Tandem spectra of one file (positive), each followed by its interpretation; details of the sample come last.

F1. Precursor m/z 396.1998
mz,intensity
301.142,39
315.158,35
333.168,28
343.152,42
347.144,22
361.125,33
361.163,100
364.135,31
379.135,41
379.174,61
Assigned ions: 379.174 C20H27O7+, 361.163 C20H25O6+, 343.152 C20H23O5+, 301.142 C18H21O4+. Likely formula C20H26O7 ([M+NH4]+, ion C20H30NO7+). Estimated probability 0.91. It comes off at 5.7 min.

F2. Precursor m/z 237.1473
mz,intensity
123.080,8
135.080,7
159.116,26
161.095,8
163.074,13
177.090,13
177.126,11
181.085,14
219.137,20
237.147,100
Main product ions: 219.137 C14H19O2+, 181.085 C10H13O3+, 177.090 C11H13O2+, 159.116 C12H15+. Likely formula C14H20O3 ([M+H]+, ion C14H21O3+). Estimated probability 0.89. It comes off at 5.7 min.

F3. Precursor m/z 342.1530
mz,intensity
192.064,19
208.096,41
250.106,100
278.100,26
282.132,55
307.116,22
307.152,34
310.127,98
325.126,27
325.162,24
Fragments: 310.127 C15H20NO6+, 282.132 C14H20NO5+, 250.106 C13H16NO4+. The ion is C16H24NO7+. Estimated probability 1.00. It comes off at 5.7 min.

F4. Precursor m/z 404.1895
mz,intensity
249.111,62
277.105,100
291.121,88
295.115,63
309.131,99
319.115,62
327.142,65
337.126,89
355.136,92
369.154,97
Main product ions: 355.136 C17H23O8+, 337.126 C17H21O7+, 327.142 C16H23O7+, 309.131 C16H21O6+, 291.121 C16H19O5+, 277.105 C15H17O5+. Likely formula C18H26O9 ([M+NH4]+, ion C18H30NO9+). Estimated probability 0.96. It comes off at 5.7 min.

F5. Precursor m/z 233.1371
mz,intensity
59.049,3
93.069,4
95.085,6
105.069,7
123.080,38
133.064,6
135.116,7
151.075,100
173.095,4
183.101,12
Peaks explained: 183.101 C10H15O3+, 151.075 C9H11O2+, 123.080 C8H11O+. Likely formula C11H20O5 ([M+H]+, ion C11H21O5+). Estimated probability 0.97. It comes off at 5.7 min.

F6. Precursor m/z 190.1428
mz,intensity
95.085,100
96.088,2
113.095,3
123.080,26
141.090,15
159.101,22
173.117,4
Main product ions: 159.101 C8H15O3+, 123.080 C8H11O+, 95.085 C7H11+. The ion is C9H20NO3+. Estimated probability 1.00. It comes off at 5.7 min.

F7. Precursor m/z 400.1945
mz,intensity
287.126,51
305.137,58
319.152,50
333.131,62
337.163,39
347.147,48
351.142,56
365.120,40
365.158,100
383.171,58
Peaks explained: 365.158 C19H25O7+, 333.131 C18H21O6+. Likely formula C19H26O8 ([M+NH4]+, ion C19H30NO8+). Estimated probability 0.98. It comes off at 5.7 min.

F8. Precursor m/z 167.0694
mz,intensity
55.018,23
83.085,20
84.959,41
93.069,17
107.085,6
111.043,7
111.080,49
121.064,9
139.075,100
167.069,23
Assigned ions: 139.075 C8H11O2+, 111.080 C7H11O+, 83.085 C6H11+, 55.018 C3H3O+. The ion is C9H11O3+. Estimated probability 1.00. It comes off at 5.7 min.

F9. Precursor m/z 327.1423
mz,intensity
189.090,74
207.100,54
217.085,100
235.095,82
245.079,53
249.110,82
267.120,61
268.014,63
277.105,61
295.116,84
Fragment formulas: 295.116 C15H19O6+, 235.095 C13H15O4+, 217.085 C13H13O3+. The ion is C16H23O7+. Estimated probability 1.00. It comes off at 5.7 min.

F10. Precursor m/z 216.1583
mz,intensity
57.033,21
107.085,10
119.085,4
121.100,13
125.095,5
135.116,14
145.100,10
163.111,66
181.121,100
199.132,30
Fragments: 199.132 C11H19O3+, 181.121 C11H17O2+, 163.111 C11H15O+. Likely formula C11H18O3 ([M+NH4]+, ion C11H22NO3+). Estimated probability 0.95. It comes off at 5.7 min.
Candidates for C11H18O3 [M+NH4]+, with the chance of each: 5-(6-oxoheptyl)oxolan-2-one, CC(=O)CCCCCC1CCC(=O)O1: 0.30; undecane-2,5,10-trione, CC(=O)CCCCC(=O)CCC(C)=O: 0.12; CC(=O)CCCCC1OC(=O)CC1C (in silico): 0.04; not listed: 0.54

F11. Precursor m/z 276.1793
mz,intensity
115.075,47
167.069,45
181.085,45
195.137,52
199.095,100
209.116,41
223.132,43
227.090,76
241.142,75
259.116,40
Peaks explained: 241.142 C13H21O4+, 199.095 C10H15O4+, 195.137 C12H19O2+. The ion is C13H26NO5+. Estimated probability 0.99. It comes off at 5.7 min.

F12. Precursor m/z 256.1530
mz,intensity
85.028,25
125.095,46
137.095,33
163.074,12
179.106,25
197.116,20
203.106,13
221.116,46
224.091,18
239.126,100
Fragments: 239.126 C13H19O4+, 221.116 C13H17O3+, 125.095 C8H13O+. The ion is C13H22NO4+. Estimated probability 1.00. It comes off at 5.7 min.

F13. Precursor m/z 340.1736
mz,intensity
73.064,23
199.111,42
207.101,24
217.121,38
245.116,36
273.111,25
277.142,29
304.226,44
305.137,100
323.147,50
Fragments: 323.147 C17H23O6+, 305.137 C17H21O5+, 199.111 C14H15O+. The ion is C17H26NO6+. Estimated probability 1.00. It comes off at 5.7 min.

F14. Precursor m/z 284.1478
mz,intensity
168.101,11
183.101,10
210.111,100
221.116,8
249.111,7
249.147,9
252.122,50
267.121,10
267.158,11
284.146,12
Fragments: 267.121 C14H19O5+, 252.122 C13H18NO4+, 221.116 C13H17O3+, 210.111 C11H16NO3+, 183.101 C10H15O3+, 168.101 C9H14NO2+. The ion is C14H22NO5+. Estimated probability 1.00. It comes off at 5.7 min.

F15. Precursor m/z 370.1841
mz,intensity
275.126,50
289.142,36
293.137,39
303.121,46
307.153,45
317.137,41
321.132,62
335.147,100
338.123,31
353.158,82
Fragment formulas: 353.158 C18H25O7+, 335.147 C18H23O6+, 321.132 C17H21O6+, 307.153 C17H23O5+, 303.121 C17H19O5+, 275.126 C16H19O4+. Likely formula C18H24O7 ([M+NH4]+, ion C18H28NO7+). Estimated probability 0.96. It comes off at 5.8 min.

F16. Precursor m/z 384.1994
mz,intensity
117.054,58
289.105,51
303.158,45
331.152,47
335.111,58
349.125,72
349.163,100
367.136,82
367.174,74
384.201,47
Assigned ions: 367.174 C19H27O7+, 349.163 C19H25O6+, 289.105 C16H17O5+, 117.054 C5H9O3+. Likely formula C19H26O7 ([M+NH4]+, ion C19H30NO7+). Estimated probability 0.95. It comes off at 5.8 min.

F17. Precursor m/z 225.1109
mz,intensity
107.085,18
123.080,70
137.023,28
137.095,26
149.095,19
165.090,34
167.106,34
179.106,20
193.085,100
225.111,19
The ion is C12H17O4+. Estimated probability 1.00. It comes off at 5.8 min.

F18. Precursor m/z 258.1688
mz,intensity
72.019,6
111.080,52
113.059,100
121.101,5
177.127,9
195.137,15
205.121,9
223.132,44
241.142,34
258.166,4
Main product ions: 241.142 C13H21O4+, 223.132 C13H19O3+, 205.121 C13H17O2+, 195.137 C12H19O2+, 113.059 C6H9O2+, 111.080 C7H11O+. The ion is C13H24NO4+. Estimated probability 1.00. It comes off at 5.8 min.

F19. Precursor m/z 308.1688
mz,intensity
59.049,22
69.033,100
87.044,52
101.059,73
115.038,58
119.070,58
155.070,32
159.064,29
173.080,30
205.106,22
Fragment formulas: 101.059 C5H9O2+, 69.033 C4H5O+. Likely formula C13H22O7 ([M+NH4]+, ion C13H26NO7+). Estimated probability 0.96. It comes off at 5.8 min.
Candidates for C13H22O7 [M+NH4]+, with the chance of each: COC(=O)CC(C)OC(=O)CC(C)OC(=O)CC(C)O: 0.46; not listed: 0.54

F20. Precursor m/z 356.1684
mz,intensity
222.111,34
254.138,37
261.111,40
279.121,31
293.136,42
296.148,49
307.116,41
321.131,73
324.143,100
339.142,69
Fragments: 339.142 C17H23O7+, 324.143 C16H22NO6+, 321.131 C17H21O6+, 307.116 C16H19O6+, 296.148 C15H22NO5+, 293.136 C16H21O5+. The ion is C17H26NO7+. Estimated probability 1.00. It comes off at 5.8 min.

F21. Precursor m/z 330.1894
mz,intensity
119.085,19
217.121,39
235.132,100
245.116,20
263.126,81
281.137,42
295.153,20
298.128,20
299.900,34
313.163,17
Assigned ions: 281.137 C15H21O5+, 263.126 C15H19O4+, 235.132 C14H19O3+, 217.121 C14H17O2+. Likely formula C16H24O6 ([M+NH4]+, ion C16H28NO6+). Estimated probability 1.00. It comes off at 5.8 min.

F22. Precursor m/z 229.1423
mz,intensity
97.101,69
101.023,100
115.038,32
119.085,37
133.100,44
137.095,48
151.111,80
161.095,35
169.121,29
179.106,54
Peaks explained: 151.111 C10H15O+, 101.023 C4H5O3+. Likely formula C12H20O4 ([M+H]+, ion C12H21O4+). Estimated probability 0.97. It comes off at 5.9 min.

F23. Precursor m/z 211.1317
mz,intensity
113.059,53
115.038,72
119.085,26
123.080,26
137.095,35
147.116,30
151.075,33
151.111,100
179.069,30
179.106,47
Peaks explained: 151.111 C10H15O+, 115.038 C5H7O3+. The ion is C12H19O3+. Estimated probability 1.00. It comes off at 5.9 min.

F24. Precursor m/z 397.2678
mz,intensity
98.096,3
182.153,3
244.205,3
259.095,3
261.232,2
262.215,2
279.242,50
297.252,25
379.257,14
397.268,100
Ion formula probably C21H37N2O5+. Estimated probability 0.57. It comes off at 5.9 min.

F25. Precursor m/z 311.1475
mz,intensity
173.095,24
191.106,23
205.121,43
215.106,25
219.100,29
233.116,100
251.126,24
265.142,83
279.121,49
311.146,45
Peaks explained: 265.142 C15H21O4+, 233.116 C14H17O3+. Likely formula C16H22O6 ([M+H]+, ion C16H23O6+). Estimated probability 0.93. It comes off at 5.9 min.

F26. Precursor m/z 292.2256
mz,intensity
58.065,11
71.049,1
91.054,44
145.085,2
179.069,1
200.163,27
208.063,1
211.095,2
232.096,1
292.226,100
Peaks explained: 200.163 C11H22NO2+, 91.054 C7H7+, 58.065 C3H8N+. Likely formula C18H30NO2 ([M]+, ion C18H30NO2+). Likely class: Benzene and substituted derivatives. Estimated probability 0.91. It comes off at 5.9 min.
Candidates for C18H30NO2 [M]+, with the chance of each: C[N+](C)(CCCCCCCCC(=O)O)Cc1ccccc1 (in silico): 0.13; not listed: 0.87

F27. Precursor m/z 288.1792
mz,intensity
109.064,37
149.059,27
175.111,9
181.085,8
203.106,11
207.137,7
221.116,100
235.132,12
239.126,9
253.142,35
Likely formula C14H22O5 ([M+NH4]+, ion C14H26NO5+). Estimated probability 0.99. It comes off at 5.9 min.

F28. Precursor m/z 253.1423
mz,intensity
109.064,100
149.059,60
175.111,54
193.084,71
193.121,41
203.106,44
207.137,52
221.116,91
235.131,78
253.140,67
Not annotated. It comes off at 5.9 min.

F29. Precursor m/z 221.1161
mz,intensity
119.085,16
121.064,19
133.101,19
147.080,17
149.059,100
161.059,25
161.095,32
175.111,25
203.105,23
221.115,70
Main product ions: 161.095 C11H13O+, 161.059 C10H9O2+, 149.059 C9H9O2+. The ion is C13H17O3+. Estimated probability 1.00. It comes off at 5.9 min.

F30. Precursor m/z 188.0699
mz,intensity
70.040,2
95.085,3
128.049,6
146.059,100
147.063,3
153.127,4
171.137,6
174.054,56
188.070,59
Assigned ions: 174.054 C10H8NO2+, 146.059 C9H8NO+. The ion is C11H10NO2+. Estimated probability 1.00. It comes off at 5.9 min.

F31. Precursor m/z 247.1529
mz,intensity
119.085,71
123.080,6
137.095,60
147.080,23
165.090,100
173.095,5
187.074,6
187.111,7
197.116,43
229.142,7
Likely formula C12H22O5 ([M+H]+, ion C12H23O5+). Estimated probability 1.00. It comes off at 5.9 min.

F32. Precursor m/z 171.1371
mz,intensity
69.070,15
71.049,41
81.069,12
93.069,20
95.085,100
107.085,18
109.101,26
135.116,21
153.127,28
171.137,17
The ion is C10H19O2+. Possibly formed in the source. Estimated probability 1.00. It comes off at 6.0 min.

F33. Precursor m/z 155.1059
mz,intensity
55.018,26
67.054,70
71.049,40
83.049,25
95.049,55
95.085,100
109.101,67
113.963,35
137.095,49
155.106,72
Fragments: 95.085 C7H11+, 67.054 C5H7+. The ion is C9H15O2+. Estimated probability 1.00. It comes off at 6.0 min.

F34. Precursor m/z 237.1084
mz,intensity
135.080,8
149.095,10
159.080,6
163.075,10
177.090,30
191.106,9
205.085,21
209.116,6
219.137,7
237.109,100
The ion is C11H18NaO4+. This ion alone may not settle the call. Estimated probability 0.98. It comes off at 6.0 min.

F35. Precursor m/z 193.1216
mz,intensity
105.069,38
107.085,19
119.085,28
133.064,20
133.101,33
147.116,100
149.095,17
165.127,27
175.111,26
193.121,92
Main product ions: 147.116 C11H15+, 133.101 C10H13+, 119.085 C9H11+, 105.069 C8H9+. The ion is C12H17O2+. Estimated probability 1.00. It comes off at 6.0 min.

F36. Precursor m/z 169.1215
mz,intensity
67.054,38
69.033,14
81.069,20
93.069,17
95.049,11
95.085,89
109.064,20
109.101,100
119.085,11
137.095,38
Fragments: 137.095 C9H13O+, 109.101 C8H13+, 95.085 C7H11+, 67.054 C5H7+. The ion is C10H17O2+. Estimated probability 1.00. It comes off at 6.0 min.

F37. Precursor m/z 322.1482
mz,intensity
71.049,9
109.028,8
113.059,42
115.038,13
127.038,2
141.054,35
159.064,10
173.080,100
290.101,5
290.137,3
Assigned ions: 173.080 C8H13O4+, 159.064 C7H11O4+, 141.054 C7H9O3+, 115.038 C5H7O3+, 113.059 C6H9O2+, 71.049 C4H7O+. Likely formula C13H20O8 ([M+NH4]+, ion C13H24NO8+). Estimated probability 0.96. It comes off at 6.0 min.

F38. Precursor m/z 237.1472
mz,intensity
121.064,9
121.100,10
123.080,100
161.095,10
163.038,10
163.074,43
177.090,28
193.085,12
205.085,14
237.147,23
Assigned ions: 193.085 C11H13O3+, 177.090 C11H13O2+, 163.074 C10H11O2+, 161.095 C11H13O+, 123.080 C8H11O+, 121.100 C9H13+. The ion is C14H21O3+. Estimated probability 1.00. It comes off at 6.1 min.

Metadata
Listed for the study as a whole: environmental samples, Synechococcus
Mass spectrometer: Q Exactive Plus
Preparation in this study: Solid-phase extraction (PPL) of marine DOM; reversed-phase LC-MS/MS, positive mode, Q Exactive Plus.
Sample metadata: method: positive mode MS2, Q Exactive Plus; material: marine dissolved organic matter mixed with algal extract
Study: DOM Inter-Laboratory-LCMS-2021-Lab030
